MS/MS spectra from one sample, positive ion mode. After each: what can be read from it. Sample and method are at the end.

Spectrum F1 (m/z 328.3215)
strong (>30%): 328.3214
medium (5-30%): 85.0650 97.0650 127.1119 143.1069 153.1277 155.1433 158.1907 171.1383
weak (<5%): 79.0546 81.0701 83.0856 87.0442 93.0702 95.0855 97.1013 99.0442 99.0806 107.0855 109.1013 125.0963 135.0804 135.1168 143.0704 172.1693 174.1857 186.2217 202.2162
Ion formula probably C20H42NO2+. Confidence 0.82. RT 494 s.
Peak formulas, by exact mass: m/z 328.3214 C20H42NO2+ precursor | m/z 202.2162 C12H28NO+ | m/z 186.2217 C12H28N+ | m/z 174.1857 C10H24NO+ | m/z 172.1693 C10H22NO+ | m/z 171.1383 C10H19O2+ | m/z 158.1907 C10H24N+ | m/z 155.1433 C10H19O+ | m/z 153.1277 C10H17O+ | m/z 143.1069 C8H15O2+ | m/z 135.1168 C10H15+ | m/z 127.1119 C8H15O+ | m/z 125.0963 C8H13O+ | m/z 109.1013 C8H13+ | m/z 107.0855 C8H11+ | m/z 99.0806 C6H11O+ | m/z 99.0442 C5H7O2+ | m/z 97.1013 C7H13+ | m/z 97.0650 C6H9O+ | m/z 95.0855 C7H11+ | m/z 93.0702 C7H9+ | m/z 87.0442 C4H7O2+ | m/z 85.0650 C5H9O+ | m/z 83.0856 C6H11+ | m/z 81.0701 C6H9+ | m/z 79.0546 C6H7+

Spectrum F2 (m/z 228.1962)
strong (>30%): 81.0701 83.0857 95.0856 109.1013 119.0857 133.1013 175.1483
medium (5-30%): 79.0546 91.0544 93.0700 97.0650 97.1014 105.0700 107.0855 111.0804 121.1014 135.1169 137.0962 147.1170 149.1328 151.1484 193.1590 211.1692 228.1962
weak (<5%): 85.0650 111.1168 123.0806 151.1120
The ion is C13H26NO2+. Confidence 1.00. RT 498 s.
Peak formulas, by exact mass: m/z 228.1962 C13H26NO2+ precursor | m/z 211.1692 C13H23O2+ (NH3 lost) | m/z 193.1590 C13H21O+ (H2O + NH3 lost) | m/z 175.1483 C13H19+ (2 H2O + NH3 lost) | m/z 151.1484 C11H19+ (C2H7NO2 lost) | m/z 151.1120 C10H15O+ (C3H11NO lost) | m/z 149.1328 C11H17+ (C2H9NO2 lost) | m/z 147.1170 C11H15+ (C2H11NO2 lost) | m/z 135.1169 C10H15+ (C3H11NO2 lost) | m/z 133.1013 C10H13+ (C3H13NO2 lost) | m/z 123.0806 C8H11O+ | m/z 121.1014 C9H13+ | m/z 119.0857 C9H11+ | m/z 111.1168 C8H15+ | m/z 111.0804 C7H11O+ | m/z 109.1013 C8H13+ | m/z 107.0855 C8H11+ | m/z 105.0700 C8H9+ | m/z 97.1014 C7H13+ | m/z 97.0650 C6H9O+ | m/z 95.0856 C7H11+ | m/z 93.0700 C7H9+ | m/z 91.0544 C7H7+ | m/z 85.0650 C5H9O+ | m/z 83.0857 C6H11+ | m/z 81.0701 C6H9+ | m/z 79.0546 C6H7+

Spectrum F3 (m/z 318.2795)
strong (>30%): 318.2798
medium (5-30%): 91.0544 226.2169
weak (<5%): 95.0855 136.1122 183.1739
The ion is C21H36NO+. Confidence 1.00. RT 499 s.
Peak formulas, by exact mass: m/z 318.2798 C21H36NO+ precursor | m/z 226.2169 C14H28NO+ (C7H8 lost) | m/z 183.1739 C12H23O+ | m/z 136.1122 C9H14N+ | m/z 95.0855 C7H11+ | m/z 91.0544 C7H7+

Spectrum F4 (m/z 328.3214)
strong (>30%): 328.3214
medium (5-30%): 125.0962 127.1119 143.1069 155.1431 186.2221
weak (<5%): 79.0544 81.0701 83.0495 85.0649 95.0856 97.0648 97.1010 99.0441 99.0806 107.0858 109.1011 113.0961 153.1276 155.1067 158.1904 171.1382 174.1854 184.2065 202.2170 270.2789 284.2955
The ion is C20H42NO2+. Confidence 0.99. RT 501 s.
Peak formulas, by exact mass: m/z 328.3214 C20H42NO2+ precursor | m/z 284.2955 C18H38NO+ (C2H4O lost) | m/z 270.2789 C17H36NO+ (C3H6O lost) | m/z 202.2170 C12H28NO+ | m/z 186.2221 C12H28N+ | m/z 184.2065 C12H26N+ | m/z 174.1854 C10H24NO+ | m/z 171.1382 C10H19O2+ | m/z 158.1904 C10H24N+ | m/z 155.1431 C10H19O+ | m/z 155.1067 C9H15O2+ | m/z 153.1276 C10H17O+ | m/z 143.1069 C8H15O2+ | m/z 127.1119 C8H15O+ | m/z 125.0962 C8H13O+ | m/z 113.0961 C7H13O+ | m/z 109.1011 C8H13+ | m/z 107.0858 C8H11+ | m/z 99.0806 C6H11O+ | m/z 99.0441 C5H7O2+ | m/z 97.1010 C7H13+ | m/z 97.0648 C6H9O+ | m/z 95.0856 C7H11+ | m/z 85.0649 C5H9O+ | m/z 83.0495 C5H7O+ | m/z 81.0701 C6H9+ | m/z 79.0544 C6H7+

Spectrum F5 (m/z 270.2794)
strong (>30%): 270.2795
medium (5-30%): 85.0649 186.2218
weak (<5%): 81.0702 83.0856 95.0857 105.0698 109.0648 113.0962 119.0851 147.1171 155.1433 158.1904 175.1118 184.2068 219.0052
The ion is C17H36NO+. May be an in-source fragment. Confidence 0.99. RT 502 s.
Peak formulas, by exact mass: m/z 270.2795 C17H36NO+ precursor | m/z 186.2218 C12H28N+ (C5H8O lost) | m/z 184.2068 C12H26N+ (C5H10O lost) | m/z 158.1904 C10H24N+ | m/z 155.1433 C10H19O+ | m/z 113.0962 C7H13O+ | m/z 95.0857 C7H11+ | m/z 85.0649 C5H9O+ | m/z 83.0856 C6H11+ | m/z 81.0702 C6H9+

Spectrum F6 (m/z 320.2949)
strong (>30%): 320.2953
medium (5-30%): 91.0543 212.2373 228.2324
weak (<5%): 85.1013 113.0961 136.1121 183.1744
The ion is C21H38NO+. Confidence 1.00. RT 506 s.
Peak formulas, by exact mass: m/z 320.2953 C21H38NO+ precursor | m/z 228.2324 C14H30NO+ (C7H8 lost) | m/z 212.2373 C14H30N+ | m/z 183.1744 C12H23O+ | m/z 136.1121 C9H14N+ | m/z 113.0961 C7H13O+ | m/z 91.0543 C7H7+ | m/z 85.1013 C6H13+

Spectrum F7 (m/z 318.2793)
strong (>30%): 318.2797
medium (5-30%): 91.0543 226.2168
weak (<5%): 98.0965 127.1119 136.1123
The ion is C21H36NO+. Confidence 1.00. RT 506 s.
Peak formulas, by exact mass: m/z 318.2797 C21H36NO+ precursor | m/z 226.2168 C14H28NO+ (C7H8 lost) | m/z 136.1123 C9H14N+ | m/z 127.1119 C8H15O+ | m/z 98.0965 C6H12N+ | m/z 91.0543 C7H7+

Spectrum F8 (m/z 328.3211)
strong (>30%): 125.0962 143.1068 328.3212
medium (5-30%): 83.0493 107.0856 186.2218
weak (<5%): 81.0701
The ion is C20H42NO2+. Confidence 0.99. RT 507 s.
Peak formulas, by exact mass: m/z 328.3212 C20H42NO2+ precursor | m/z 186.2218 C12H28N+ | m/z 143.1068 C8H15O2+ | m/z 125.0962 C8H13O+ | m/z 107.0856 C8H11+ | m/z 83.0493 C5H7O+ | m/z 81.0701 C6H9+

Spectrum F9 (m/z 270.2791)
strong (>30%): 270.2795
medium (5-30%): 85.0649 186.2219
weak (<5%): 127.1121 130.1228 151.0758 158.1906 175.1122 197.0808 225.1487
The ion is C17H36NO+. May be an in-source fragment. Confidence 0.99. RT 508 s.
Peak formulas, by exact mass: m/z 270.2795 C17H36NO+ precursor | m/z 186.2219 C12H28N+ (C5H8O lost) | m/z 158.1906 C10H24N+ | m/z 130.1228 C7H16NO+ | m/z 127.1121 C8H15O+ | m/z 85.0649 C5H9O+

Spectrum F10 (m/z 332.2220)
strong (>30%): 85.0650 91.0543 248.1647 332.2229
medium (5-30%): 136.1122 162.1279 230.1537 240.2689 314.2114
The ion is C20H30NO3+. Confidence 1.00. RT 508 s.
Peak formulas, by exact mass: m/z 332.2229 C20H30NO3+ precursor | m/z 314.2114 C20H28NO2+ (H2O lost) | m/z 248.1647 C15H22NO2+ (C5H8O lost) | m/z 230.1537 C15H20NO+ | m/z 162.1279 C11H16N+ | m/z 136.1122 C9H14N+ | m/z 91.0543 C7H7+ | m/z 85.0650 C5H9O+

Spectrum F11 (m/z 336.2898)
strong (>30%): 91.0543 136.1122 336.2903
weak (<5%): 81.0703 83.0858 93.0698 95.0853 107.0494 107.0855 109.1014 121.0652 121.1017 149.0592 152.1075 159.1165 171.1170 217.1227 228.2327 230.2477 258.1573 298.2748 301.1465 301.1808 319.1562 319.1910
The ion is C21H38NO2+. Confidence 0.99. RT 509 s.
Peak formulas, by exact mass: m/z 336.2903 C21H38NO2+ precursor | m/z 298.2748 C18H36NO2+ (C3H2 lost) | m/z 230.2477 C14H32NO+ | m/z 228.2327 C14H30NO+ | m/z 171.1170 C13H15+ | m/z 159.1165 C12H15+ | m/z 152.1075 C9H14NO+ | m/z 149.0592 C9H9O2+ | m/z 136.1122 C9H14N+ | m/z 121.1017 C9H13+ | m/z 121.0652 C8H9O+ | m/z 109.1014 C8H13+ | m/z 107.0855 C8H11+ | m/z 107.0494 C7H7O+ | m/z 95.0853 C7H11+ | m/z 93.0698 C7H9+ | m/z 91.0543 C7H7+ | m/z 83.0858 C6H11+ | m/z 81.0703 C6H9+

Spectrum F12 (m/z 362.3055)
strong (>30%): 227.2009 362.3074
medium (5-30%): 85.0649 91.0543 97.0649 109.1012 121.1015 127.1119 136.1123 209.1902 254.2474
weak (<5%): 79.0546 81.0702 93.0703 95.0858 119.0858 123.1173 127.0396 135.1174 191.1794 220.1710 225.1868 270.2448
The ion is C23H40NO2+. Confidence 1.00. RT 510 s.
Peak formulas, by exact mass: m/z 362.3074 C23H40NO2+ precursor | m/z 254.2474 C16H32NO+ | m/z 227.2009 C14H27O2+ | m/z 209.1902 C14H25O+ | m/z 191.1794 C14H23+ | m/z 136.1123 C9H14N+ | m/z 135.1174 C10H15+ | m/z 127.1119 C8H15O+ | m/z 123.1173 C9H15+ | m/z 121.1015 C9H13+ | m/z 119.0858 C9H11+ | m/z 109.1012 C8H13+ | m/z 97.0649 C6H9O+ | m/z 95.0858 C7H11+ | m/z 93.0703 C7H9+ | m/z 91.0543 C7H7+ | m/z 85.0649 C5H9O+ | m/z 81.0702 C6H9+ | m/z 79.0546 C6H7+

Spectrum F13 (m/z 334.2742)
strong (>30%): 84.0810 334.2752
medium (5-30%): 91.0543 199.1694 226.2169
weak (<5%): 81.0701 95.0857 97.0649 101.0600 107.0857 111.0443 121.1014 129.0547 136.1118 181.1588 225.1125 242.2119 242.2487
Ion C21H36NO2+, likely [M]+ of C21H36NO2; structure open. Likely class: Benzene and substituted derivatives. Confidence 0.85. RT 511 s.
Peak formulas, by exact mass: m/z 334.2752 C21H36NO2+ precursor | m/z 242.2487 C15H32NO+ (C6H4O lost) | m/z 242.2119 C14H28NO2+ (C7H8 lost) | m/z 226.2169 C14H28NO+ | m/z 199.1694 C12H23O2+ | m/z 181.1588 C12H21O+ | m/z 136.1118 C9H14N+ | m/z 121.1014 C9H13+ | m/z 111.0443 C6H7O2+ | m/z 107.0857 C8H11+ | m/z 101.0600 C5H9O2+ | m/z 97.0649 C6H9O+ | m/z 95.0857 C7H11+ | m/z 91.0543 C7H7+ | m/z 84.0810 C5H10N+ | m/z 81.0701 C6H9+

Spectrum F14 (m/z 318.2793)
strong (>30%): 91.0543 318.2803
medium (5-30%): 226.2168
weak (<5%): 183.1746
The ion is C21H36NO+. Confidence 1.00. RT 512 s.
Peak formulas, by exact mass: m/z 318.2803 C21H36NO+ precursor | m/z 226.2168 C14H28NO+ (C7H8 lost) | m/z 183.1746 C12H23O+ | m/z 91.0543 C7H7+

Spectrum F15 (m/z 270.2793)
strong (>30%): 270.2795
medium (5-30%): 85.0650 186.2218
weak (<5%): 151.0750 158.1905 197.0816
The ion is C17H36NO+. Confidence 0.99. RT 514 s.
Peak formulas, by exact mass: m/z 270.2795 C17H36NO+ precursor | m/z 186.2218 C12H28N+ (C5H8O lost) | m/z 158.1905 C10H24N+ | m/z 85.0650 C5H9O+

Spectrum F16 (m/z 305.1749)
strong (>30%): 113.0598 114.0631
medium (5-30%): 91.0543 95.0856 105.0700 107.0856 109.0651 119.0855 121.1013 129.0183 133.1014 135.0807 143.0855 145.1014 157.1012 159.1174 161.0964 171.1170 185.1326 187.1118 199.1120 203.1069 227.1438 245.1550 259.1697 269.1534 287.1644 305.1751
The ion is C18H25O4+. Confidence 0.99. RT 514 s.
Peak formulas, by exact mass: m/z 305.1751 C18H25O4+ precursor | m/z 287.1644 C18H23O3+ (H2O lost) | m/z 269.1534 C18H21O2+ (2 H2O lost) | m/z 259.1697 C17H23O2+ (CH2O2 lost) | m/z 227.1438 C16H19O+ (C2H6O3 lost) | m/z 203.1069 C13H15O2+ | m/z 199.1120 C14H15O+ | m/z 187.1118 C13H15O+ | m/z 185.1326 C14H17+ | m/z 171.1170 C13H15+ | m/z 161.0964 C11H13O+ | m/z 159.1174 C12H15+ | m/z 157.1012 C12H13+ | m/z 145.1014 C11H13+ | m/z 143.0855 C11H11+ | m/z 135.0807 C9H11O+ | m/z 133.1014 C10H13+ | m/z 129.0183 C5H5O4+ | m/z 121.1013 C9H13+ | m/z 119.0855 C9H11+ | m/z 113.0598 C6H9O2+ | m/z 109.0651 C7H9O+ | m/z 107.0856 C8H11+ | m/z 105.0700 C8H9+ | m/z 95.0856 C7H11+ | m/z 91.0543 C7H7+

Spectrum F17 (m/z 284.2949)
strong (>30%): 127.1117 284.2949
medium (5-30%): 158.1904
The ion is C18H38NO+. Confidence 1.00. RT 516 s.
Peak formulas, by exact mass: m/z 284.2949 C18H38NO+ precursor | m/z 158.1904 C10H24N+ | m/z 127.1117 C8H15O+

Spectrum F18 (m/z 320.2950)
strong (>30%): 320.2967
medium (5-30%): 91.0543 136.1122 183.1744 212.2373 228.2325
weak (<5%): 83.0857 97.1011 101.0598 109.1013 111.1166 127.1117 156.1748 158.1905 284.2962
Ion C21H38NO+, likely [M]+ of C21H38NO; structure open. Confidence 0.70. RT 524 s.
Peak formulas, by exact mass: m/z 320.2967 C21H38NO+ precursor | m/z 228.2325 C14H30NO+ (C7H8 lost) | m/z 212.2373 C14H30N+ | m/z 183.1744 C12H23O+ | m/z 158.1905 C10H24N+ | m/z 156.1748 C10H22N+ | m/z 136.1122 C9H14N+ | m/z 127.1117 C8H15O+ | m/z 111.1166 C8H15+ | m/z 109.1013 C8H13+ | m/z 97.1011 C7H13+ | m/z 91.0543 C7H7+ | m/z 83.0857 C6H11+

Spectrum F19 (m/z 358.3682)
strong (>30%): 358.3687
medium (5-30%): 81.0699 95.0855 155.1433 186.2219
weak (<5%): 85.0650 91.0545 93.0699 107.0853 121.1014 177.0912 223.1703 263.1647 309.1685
Ion formula probably C22H48NO2+. Confidence 0.81. RT 526 s.
Peak formulas, by exact mass: m/z 358.3687 C22H48NO2+ precursor | m/z 186.2219 C12H28N+ | m/z 155.1433 C10H19O+ | m/z 121.1014 C9H13+ | m/z 107.0853 C8H11+ | m/z 95.0855 C7H11+ | m/z 93.0699 C7H9+ | m/z 85.0650 C5H9O+ | m/z 81.0699 C6H9+

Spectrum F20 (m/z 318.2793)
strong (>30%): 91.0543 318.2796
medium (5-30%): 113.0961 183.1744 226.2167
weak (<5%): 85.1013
The ion is C21H36NO+. Confidence 1.00. RT 528 s.
Peak formulas, by exact mass: m/z 318.2796 C21H36NO+ precursor | m/z 226.2167 C14H28NO+ (C7H8 lost) | m/z 183.1744 C12H23O+ | m/z 113.0961 C7H13O+ | m/z 91.0543 C7H7+ | m/z 85.1013 C6H13+

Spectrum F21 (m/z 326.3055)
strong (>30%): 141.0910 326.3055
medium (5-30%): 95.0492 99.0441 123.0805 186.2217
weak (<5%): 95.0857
The ion is C20H40NO2+. Confidence 1.00. RT 530 s.
Peak formulas, by exact mass: m/z 326.3055 C20H40NO2+ precursor | m/z 186.2217 C12H28N+ | m/z 141.0910 C8H13O2+ | m/z 123.0805 C8H11O+ | m/z 99.0441 C5H7O2+ | m/z 95.0857 C7H11+ | m/z 95.0492 C6H7O+

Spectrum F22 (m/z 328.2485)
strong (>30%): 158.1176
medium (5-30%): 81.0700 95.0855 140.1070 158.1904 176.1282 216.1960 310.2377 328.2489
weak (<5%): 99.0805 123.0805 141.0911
[M+H]+ of C18H33NO4; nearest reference CC(C)CC1NC(=O)CCCCCCCC(C)OC(=O)CC1O, or a close isomer. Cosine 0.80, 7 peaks. RT 531 s.
Peak formulas, by exact mass: m/z 328.2489 C18H34NO4+ precursor | m/z 310.2377 C18H32NO3+ (H2O lost) | m/z 176.1282 C8H18NO3+ | m/z 158.1176 C8H16NO2+ | m/z 140.1070 C8H14NO+ | m/z 123.0805 C8H11O+

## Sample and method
Source given for the study: environmental samples
MS platform: Q Exactive
Preparation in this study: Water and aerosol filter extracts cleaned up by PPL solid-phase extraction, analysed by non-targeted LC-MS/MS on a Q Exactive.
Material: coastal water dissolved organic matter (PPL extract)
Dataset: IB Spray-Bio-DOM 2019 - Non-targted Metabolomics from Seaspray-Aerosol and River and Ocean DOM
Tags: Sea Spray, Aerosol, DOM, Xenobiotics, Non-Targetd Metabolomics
